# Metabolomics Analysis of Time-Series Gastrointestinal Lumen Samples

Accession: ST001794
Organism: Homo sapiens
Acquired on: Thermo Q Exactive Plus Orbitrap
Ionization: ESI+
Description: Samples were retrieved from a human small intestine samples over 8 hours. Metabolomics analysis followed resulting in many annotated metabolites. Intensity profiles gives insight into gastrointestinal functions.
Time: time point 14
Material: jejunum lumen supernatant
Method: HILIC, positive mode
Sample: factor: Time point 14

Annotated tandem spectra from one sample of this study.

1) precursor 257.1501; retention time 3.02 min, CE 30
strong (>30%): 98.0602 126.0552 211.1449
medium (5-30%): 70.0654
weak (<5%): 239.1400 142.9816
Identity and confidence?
Likely formula C12H20N2O4 ([M+H]+, ion C12H21N2O4+). Class: Carboxylic acids and derivatives. (p = 0.91).
Assigned peaks: 70.0654 C4H8N+ | 98.0602 C5H8NO+ | 126.0552 C6H8NO2+ | 211.1449 C11H19N2O2+ (CH2O2 lost)
Ranked candidates for C12H20N2O4 [M+H]+: 16% CCC(C)C(NC(=O)CN1CCCC1=O)C(=O)O | 12% CCC(C)C(NC(=O)C1CCCN1C=O)C(=O)O (in silico) | 72% not listed

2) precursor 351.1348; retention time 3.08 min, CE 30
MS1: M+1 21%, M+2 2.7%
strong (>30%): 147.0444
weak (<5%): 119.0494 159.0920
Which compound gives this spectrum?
Likely formula C20H18N2O4 ([M+H]+, ion C20H19N2O4+). (p = 1.00).
Assigned peaks: 147.0444 C9H7O2+
Ranked candidates for C20H18N2O4 [M+H]+: 21% O=C(C=Cc1ccc(O)cc1)NC(Cc1c[nH]c2ccccc12)C(=O)O | 79% not listed

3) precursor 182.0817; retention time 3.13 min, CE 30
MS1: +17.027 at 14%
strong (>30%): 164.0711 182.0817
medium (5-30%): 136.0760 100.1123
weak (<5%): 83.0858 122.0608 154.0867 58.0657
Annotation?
Composition C9H12NO3+; not identified further. (p = 1.00).
Assigned peaks: 83.0858 C6H11+ (C3HNO3 lost) | 122.0608 C7H8NO+ (C2H4O2 lost) | 136.0760 C8H10NO+ (CH2O2 lost) | 164.0711 C9H10NO2+ (H2O lost) | 182.0817 C9H12NO3+ precursor

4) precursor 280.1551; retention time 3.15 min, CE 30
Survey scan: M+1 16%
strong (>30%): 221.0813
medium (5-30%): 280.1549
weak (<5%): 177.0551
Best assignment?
Likely formula C15H22NO4 ([M]+, ion C15H22NO4+). Class: Cinnamic acids and derivatives. (p = 0.98).
Assigned peaks: 177.0551 C10H9O3+ | 221.0813 C12H13O4+ (C3H9N lost) | 280.1549 C15H22NO4+ precursor
Ranked candidates for C15H22NO4 [M]+: 46% Feruloylcholine, COc1cc(C=CC(=O)OCC[N+](C)(C)C)ccc1O | 54% not listed

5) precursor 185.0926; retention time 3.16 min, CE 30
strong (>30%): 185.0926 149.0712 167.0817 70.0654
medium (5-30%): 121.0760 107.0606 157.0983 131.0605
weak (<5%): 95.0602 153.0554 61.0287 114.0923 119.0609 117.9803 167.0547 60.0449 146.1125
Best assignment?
Likely formula C8H12N2O3 ([M+H]+, ion C8H13N2O3+). (p = 0.73).
Assigned peaks: 61.0287 C2H5O2+ | 70.0654 C4H8N+ | 95.0602 C5H7N2+ (C3H6O3 lost) | 107.0606 C6H7N2+ (C2H6O3 lost) | 114.0923 C6H12NO+ (C2HNO2 lost) | 119.0609 C7H7N2+ (CH6O3 lost) | 121.0760 C7H9N2+ (CH2O2 + H2O lost) | 131.0605 C8H7N2+ (3 H2O lost) | 149.0712 C8H9N2O+ (2 H2O lost) | 157.0983 C7H13N2O2+ (CO lost) | 167.0817 C8H11N2O2+ (H2O lost) | 185.0926 C8H13N2O3+ precursor
Ranked candidates for C8H12N2O3 [M+H]+: 32% O=C1NC(CO)C(=O)N2CCCC12 | 3% 3-[3-(hydroxymethyl)pyrazin-2-yl]propane-1,2-diol, OCc1nccnc1CC(O)CO | 65% not listed

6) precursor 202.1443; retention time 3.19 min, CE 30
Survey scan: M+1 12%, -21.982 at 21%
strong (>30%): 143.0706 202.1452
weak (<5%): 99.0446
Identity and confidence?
Composition C10H20NO3+; not identified further. (p = 0.91).
Assigned peaks: 143.0706 C7H11O3+ (C3H9N lost) | 202.1452 C10H20NO3+ precursor
Ranked candidates for C10H20NO3 [M]+: 35% trimethyl-[2-(4-oxopentanoyloxy)ethyl]azanium, CC(=O)CCC(=O)OCC[N+](C)(C)C | 65% not listed

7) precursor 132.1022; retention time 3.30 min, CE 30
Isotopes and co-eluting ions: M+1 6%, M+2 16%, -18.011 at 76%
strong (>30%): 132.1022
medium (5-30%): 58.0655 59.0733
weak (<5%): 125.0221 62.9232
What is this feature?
Composition C6H14NO2+; not identified further. (p = 1.00).
Assigned peaks: 58.0655 C3H8N+ (C3H6O2 lost) | 132.1022 C6H14NO2+ precursor
Ranked candidates for C6H14NO2 [M]+: 21% (2-methoxy-2-oxoethyl)-trimethylazanium, COC(=O)C[N+](C)(C)C | 79% not listed

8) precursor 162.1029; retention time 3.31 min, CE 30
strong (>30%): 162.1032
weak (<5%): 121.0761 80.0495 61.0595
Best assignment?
Composition C9H12N3+; not identified further. (p = 0.98).
Assigned peaks: 80.0495 C5H6N+ (C4H6N2 lost) | 121.0761 C7H9N2+ (C2H3N lost) | 162.1032 C9H12N3+ precursor
